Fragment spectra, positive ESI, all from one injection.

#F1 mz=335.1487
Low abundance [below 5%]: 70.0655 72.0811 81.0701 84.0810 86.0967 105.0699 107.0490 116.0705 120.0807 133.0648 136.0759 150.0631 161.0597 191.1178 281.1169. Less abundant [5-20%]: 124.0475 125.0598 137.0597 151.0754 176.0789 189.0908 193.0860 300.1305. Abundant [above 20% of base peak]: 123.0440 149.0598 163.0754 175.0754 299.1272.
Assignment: Main product ions: 175.0754 C11H11O2+, 123.0440 C7H7O2+. C18H23O6+; most likely C18H22O6 as [M+H]+. No structure assigned. Confidence 0.95. Retention 2.0 min.

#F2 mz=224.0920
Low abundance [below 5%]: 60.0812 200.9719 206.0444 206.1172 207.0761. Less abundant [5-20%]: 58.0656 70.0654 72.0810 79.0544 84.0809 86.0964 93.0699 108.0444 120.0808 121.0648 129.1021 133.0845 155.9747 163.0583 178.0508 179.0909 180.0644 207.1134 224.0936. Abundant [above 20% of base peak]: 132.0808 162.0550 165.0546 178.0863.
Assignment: Fragments: 178.0863 C10H12NO2+, 165.0546 C9H9O3+, 162.0550 C9H8NO2+, 132.0808 C9H10N+. C11H14NO4+; most likely C11H13NO4 as [M+H]+. No structure assigned. Likely class: Carboxylic acids and derivatives. Confidence 0.96. Retention 0.6 min.

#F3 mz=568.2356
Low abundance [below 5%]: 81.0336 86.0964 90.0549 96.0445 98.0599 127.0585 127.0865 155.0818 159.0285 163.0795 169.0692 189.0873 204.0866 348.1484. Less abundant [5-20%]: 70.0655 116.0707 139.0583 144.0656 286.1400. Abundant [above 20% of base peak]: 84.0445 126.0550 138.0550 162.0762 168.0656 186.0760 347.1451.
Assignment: Peaks explained: 168.0656 C8H10NO3+, 138.0550 C7H8NO2+, 126.0550 C6H8NO2+. C22H38N3O14+; most likely C22H37N3O14 as [M+H]+. No structure assigned. Likely class: Organooxygen compounds. Confidence 0.98. Retention 0.5 min.
Possible structures for C22H37N3O14 [M+H]+ (probability): 0.11 (NAG)(NAM)-A, CC(=O)NC1C(OC2C(CO)OC(O)C(NC(C)=O)C2OC(C)C(=O)NC(C)C(=O)O)OC(CO)C(O)C1O | 0.05 CC(=O)NC1C(O)OC(CO)C(OC2OC(CO)C(O)C(OC(C)C(=O)NC(C)C(=O)O)C2NC(C)=O)C1O (in silico) | 0.84 other

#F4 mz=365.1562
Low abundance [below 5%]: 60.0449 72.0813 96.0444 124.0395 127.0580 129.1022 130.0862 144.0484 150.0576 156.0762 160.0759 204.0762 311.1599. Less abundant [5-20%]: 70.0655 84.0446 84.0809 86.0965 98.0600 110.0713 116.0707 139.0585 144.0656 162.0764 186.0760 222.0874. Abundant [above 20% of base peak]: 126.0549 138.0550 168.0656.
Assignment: Fragment formulas: 168.0656 C8H10NO3+, 138.0550 C7H8NO2+, 126.0549 C6H8NO2+. C14H25N2O9+; most likely C14H24N2O9 as [M+H]+. No structure assigned. Likely class: Organooxygen compounds. Confidence 0.98. Retention 0.5 min.

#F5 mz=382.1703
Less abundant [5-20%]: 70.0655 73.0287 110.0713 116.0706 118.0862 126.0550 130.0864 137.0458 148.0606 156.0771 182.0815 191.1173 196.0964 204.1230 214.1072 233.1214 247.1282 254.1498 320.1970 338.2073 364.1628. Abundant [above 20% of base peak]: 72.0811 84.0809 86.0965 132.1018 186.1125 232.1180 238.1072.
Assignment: Peaks explained: 232.1180 C10H18NO5+, 86.0965 C5H12N+. C15H28NO10+; most likely C15H27NO10 as [M+H]+. No structure assigned. Likely class: Carboxylic acids and derivatives. Confidence 0.94. Retention 0.4 min.

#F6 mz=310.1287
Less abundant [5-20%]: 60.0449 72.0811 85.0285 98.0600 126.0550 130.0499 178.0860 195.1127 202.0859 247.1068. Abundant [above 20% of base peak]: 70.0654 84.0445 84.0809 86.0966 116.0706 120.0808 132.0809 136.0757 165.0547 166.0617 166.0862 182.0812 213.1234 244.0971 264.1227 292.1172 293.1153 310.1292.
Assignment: Assigned ions: 165.0547 C9H9O3+, 136.0757 C8H10NO+. The ion is C15H20NO6+. Likely class: Carboxylic acids and derivatives. Confidence 0.99. Retention 0.5 min.

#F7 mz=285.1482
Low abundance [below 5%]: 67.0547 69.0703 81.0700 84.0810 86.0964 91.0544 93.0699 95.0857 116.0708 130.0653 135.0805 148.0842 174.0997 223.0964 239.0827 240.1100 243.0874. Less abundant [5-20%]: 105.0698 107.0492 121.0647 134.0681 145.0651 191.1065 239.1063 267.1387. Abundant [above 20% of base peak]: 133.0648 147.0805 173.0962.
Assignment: The ion is C18H21O3+. Confidence 1.00. Retention 2.7 min.

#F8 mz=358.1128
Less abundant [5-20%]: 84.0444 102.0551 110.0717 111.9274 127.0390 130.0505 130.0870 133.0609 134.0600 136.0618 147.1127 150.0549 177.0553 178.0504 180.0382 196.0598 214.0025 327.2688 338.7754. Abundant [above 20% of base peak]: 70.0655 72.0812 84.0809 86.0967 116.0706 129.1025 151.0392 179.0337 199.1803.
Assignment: The ion is C15H20NO9+. Confidence 0.91. Retention 1.2 min.

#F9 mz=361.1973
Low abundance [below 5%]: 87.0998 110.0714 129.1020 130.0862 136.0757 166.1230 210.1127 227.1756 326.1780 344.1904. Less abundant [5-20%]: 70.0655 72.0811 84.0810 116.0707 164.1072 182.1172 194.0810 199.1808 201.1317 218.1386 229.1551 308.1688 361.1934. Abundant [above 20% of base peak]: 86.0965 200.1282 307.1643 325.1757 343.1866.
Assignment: Main product ions: 200.1282 C10H18NO3+, 86.0965 C5H12N+. C16H29N2O7+; most likely C16H28N2O7 as [M+H]+. No structure assigned. Likely class: Carboxylic acids and derivatives. Confidence 0.89. Retention 1.4 min.

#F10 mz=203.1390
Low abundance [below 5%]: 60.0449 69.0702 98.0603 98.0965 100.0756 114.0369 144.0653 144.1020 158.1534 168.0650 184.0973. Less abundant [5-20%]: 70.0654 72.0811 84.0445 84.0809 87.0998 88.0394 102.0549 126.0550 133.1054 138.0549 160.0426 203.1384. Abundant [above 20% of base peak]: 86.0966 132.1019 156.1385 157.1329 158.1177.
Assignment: Peaks explained: 158.1177 C8H16NO2+, 157.1329 C8H17N2O+, 132.1019 C6H14NO2+, 86.0966 C5H12N+, 84.0809 C5H10N+, 72.0811 C4H10N+. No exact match. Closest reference: Gly-Ile, CCC(C)C(NC(=O)CN)C(=O)O ([M+H]+ 189.1234), shifted by +14.0157 (+CH2). Ion C9H19N2O3+, neutral C9H18N2O3. The link is tentative. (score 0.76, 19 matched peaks). Retention 0.6 min.

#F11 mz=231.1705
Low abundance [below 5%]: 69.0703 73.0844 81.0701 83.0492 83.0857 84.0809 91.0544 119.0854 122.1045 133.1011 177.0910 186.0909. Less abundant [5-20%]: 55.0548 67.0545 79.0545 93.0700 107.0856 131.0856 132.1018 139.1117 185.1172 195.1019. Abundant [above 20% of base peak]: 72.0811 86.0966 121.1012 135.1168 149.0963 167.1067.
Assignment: Peaks explained: 135.1168 C10H15+, 86.0966 C5H12N+, 72.0811 C4H10N+. C11H23N2O3+; most likely C11H22N2O3 as [M+H]+. No structure assigned. Likely class: Carboxylic acids and derivatives. Confidence 0.99. Retention 2.2 min.
Possible structures for C11H22N2O3 [M+H]+ (probability): 0.07 Valylleucine, CC(C)CC(NC(=O)C(N)C(C)C)C(=O)O | 0.07 ValylIsoleucine, CCC(C)C(NC(=O)C(N)C(C)C)C(=O)O | 0.86 other

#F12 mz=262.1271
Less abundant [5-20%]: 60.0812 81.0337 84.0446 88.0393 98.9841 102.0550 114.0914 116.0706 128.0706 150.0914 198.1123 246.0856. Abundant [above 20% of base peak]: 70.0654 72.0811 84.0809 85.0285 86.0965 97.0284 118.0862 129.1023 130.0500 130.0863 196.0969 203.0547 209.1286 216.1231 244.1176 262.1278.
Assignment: Peaks explained: 244.1176 C11H18NO5+, 216.1231 C10H18NO4+, 84.0809 C5H10N+, 72.0811 C4H10N+. Level 3: CAR 4:1;O2 | C11H19NO6 | [M+H]+. Retention 0.3 min.

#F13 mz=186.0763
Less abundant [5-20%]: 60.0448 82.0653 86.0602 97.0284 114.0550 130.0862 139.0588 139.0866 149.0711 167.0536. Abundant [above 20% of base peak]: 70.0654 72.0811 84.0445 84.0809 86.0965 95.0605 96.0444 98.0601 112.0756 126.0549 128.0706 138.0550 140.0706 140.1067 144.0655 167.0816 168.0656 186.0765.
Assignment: Main product ions: 140.0706 C7H10NO2+, 138.0550 C7H8NO2+, 126.0549 C6H8NO2+. The ion is C8H12NO4+. Possibly formed in the source. Confidence 1.00. Retention 0.4 min.

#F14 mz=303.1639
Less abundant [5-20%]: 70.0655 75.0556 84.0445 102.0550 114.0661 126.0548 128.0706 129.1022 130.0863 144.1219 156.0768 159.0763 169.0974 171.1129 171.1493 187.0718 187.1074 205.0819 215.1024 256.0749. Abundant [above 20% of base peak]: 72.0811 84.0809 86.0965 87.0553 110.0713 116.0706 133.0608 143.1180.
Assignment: Peaks explained: 143.1180 C7H15N2O+, 133.0608 C4H9N2O3+, 86.0965 C5H12N+. C12H23N4O5+; most likely C12H22N4O5 as [M+H]+. No structure assigned. Likely class: Polypeptides. Confidence 0.97. Retention 0.4 min.

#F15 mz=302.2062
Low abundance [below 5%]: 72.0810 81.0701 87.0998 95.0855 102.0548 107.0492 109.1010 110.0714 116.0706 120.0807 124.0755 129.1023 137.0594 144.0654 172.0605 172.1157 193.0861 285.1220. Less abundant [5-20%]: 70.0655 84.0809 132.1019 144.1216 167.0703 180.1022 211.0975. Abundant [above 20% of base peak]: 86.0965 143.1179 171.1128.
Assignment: Peaks explained: 143.1179 C7H15N2O+, 132.1019 C6H14NO2+, 116.0706 C5H10NO2+, 86.0965 C5H12N+, 84.0809 C5H10N+, 70.0655 C4H8N+. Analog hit: ValylIsoleucine | CCC(C)C(NC(=O)C(N)C(C)C)C(=O)O | [M+H]+ | delta +71.0371 | +C3H5NO. So [M+H]+ of C14H27N3O4. The link is tentative. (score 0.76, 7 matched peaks). Retention 2.3 min.

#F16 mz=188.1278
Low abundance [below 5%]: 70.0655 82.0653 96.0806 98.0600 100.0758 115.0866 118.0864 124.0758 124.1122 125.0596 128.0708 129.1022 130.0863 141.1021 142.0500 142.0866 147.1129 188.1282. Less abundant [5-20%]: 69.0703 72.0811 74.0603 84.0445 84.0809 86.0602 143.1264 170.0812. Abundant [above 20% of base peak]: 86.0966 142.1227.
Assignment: Main product ions: 142.1227 C8H16NO+, 86.0966 C5H12N+. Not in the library, but it fragments like Gly-Ile (CCC(C)C(NC(=O)CN)C(=O)O) offset by -0.9952 = +CH -N. That gives C9H17NO3 ([M+H]+). The formula is firmer than the structure. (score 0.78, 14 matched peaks). Retention 0.5 min.

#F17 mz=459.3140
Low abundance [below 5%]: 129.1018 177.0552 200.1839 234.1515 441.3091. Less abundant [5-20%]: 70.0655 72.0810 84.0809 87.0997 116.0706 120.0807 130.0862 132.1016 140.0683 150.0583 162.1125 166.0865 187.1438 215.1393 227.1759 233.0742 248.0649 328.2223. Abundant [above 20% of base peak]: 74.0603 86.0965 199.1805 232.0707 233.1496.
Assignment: Assigned ions: 233.1496 C10H21N2O4+, 232.0707 C11H10N3O3+, 199.1805 C11H23N2O+, 86.0965 C5H12N+. C22H43N4O6+; most likely C22H42N4O6 as [M+H]+. No structure assigned. Likely class: Polypeptides. Confidence 0.94. Retention 2.8 min.

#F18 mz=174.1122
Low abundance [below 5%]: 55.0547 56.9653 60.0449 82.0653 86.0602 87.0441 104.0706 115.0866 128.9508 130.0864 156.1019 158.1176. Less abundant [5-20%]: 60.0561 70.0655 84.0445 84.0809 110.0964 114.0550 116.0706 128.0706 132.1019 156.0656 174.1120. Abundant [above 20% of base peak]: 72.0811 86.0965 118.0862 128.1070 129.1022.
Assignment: Fragments: 128.1070 C7H14NO+, 128.0706 C6H10NO2+, 118.0862 C5H12NO2+, 86.0965 C5H12N+, 72.0811 C4H10N+, 70.0655 C4H8N+. C8H16NO3+; most likely C8H15NO3 as [M+H]+. No structure assigned. Likely class: Carboxylic acids and derivatives. Confidence 0.98. Retention 0.4 min.

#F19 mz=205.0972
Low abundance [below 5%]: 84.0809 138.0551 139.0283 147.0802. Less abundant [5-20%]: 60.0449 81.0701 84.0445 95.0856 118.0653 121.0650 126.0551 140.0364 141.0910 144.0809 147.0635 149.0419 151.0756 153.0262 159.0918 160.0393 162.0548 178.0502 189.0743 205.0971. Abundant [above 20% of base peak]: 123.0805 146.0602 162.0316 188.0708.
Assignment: Peaks explained: 188.0708 C11H10NO2+, 146.0602 C9H8NO+, 144.0809 C10H10N+, 126.0551 C6H8NO2+, 123.0805 C8H11O+, 121.0650 C8H9O+. The ion is C11H13N2O2+. Confidence 1.00. Retention 1.5 min.

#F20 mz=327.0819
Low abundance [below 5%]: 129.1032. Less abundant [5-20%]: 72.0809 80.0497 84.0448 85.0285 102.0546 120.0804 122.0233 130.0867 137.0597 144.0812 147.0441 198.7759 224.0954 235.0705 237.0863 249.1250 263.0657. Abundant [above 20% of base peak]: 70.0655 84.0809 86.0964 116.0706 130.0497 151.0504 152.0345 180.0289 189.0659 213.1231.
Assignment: Assigned ions: 152.0345 C7H6NO3+, 70.0655 C4H8N+. C13H15N2O8+; most likely C13H14N2O8 as [M+H]+. No structure assigned. Likely class: Carboxylic acids and derivatives. Confidence 0.96. Retention 1.2 min.

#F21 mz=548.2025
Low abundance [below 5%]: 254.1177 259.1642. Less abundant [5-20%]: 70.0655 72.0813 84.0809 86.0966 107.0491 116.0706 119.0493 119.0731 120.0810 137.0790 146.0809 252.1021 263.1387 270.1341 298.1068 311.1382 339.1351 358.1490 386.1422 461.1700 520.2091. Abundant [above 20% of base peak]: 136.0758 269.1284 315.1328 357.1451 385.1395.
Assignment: C29H30N3O8+; most likely C29H29N3O8 as [M+H]+. No structure assigned. Likely class: Carboxylic acids and derivatives. Confidence 0.99. Retention 2.7 min.
Possible structures for C29H29N3O8 [M+H]+ (probability): 0.36 CC(=O)NC1Cc2cccc(c2)Oc2cc(ccc2O)CC(C(=O)O)NC(=O)C(Cc2ccc(O)cc2)NC1=O | 0.20 CC(=O)NC1Cc2ccc(cc2)Oc2cc(ccc2O)CC(C(=O)O)N=C(O)C(Cc2ccc(O)cc2)N=C1O | 0.44 other

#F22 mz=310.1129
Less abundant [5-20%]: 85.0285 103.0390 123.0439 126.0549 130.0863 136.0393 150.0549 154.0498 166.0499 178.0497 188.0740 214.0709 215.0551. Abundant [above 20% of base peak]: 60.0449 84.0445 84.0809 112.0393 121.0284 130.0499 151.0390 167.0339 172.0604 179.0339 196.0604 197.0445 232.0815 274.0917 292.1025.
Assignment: Level 2: N-acetylneuraminate | C11H19NO9 | [M+H]+ | CC(=O)NC1C(O)CC(O)(C(=O)O)OC1C(O)C(O)CO Could also be Aceneuramic acid (CC(=O)NC(C(O)CC(=O)C(=O)O)C(O)C(O)C(O)CO). (Organooxygen compounds). Retention 0.3 min.

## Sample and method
Organism: Mus musculus
MS platform: Q Exactive
Study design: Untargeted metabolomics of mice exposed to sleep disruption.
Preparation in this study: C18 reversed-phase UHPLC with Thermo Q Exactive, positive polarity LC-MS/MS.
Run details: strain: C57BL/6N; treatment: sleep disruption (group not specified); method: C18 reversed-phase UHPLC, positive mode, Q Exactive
Title: ONR MouseStudy
Keywords: Sleep disruption
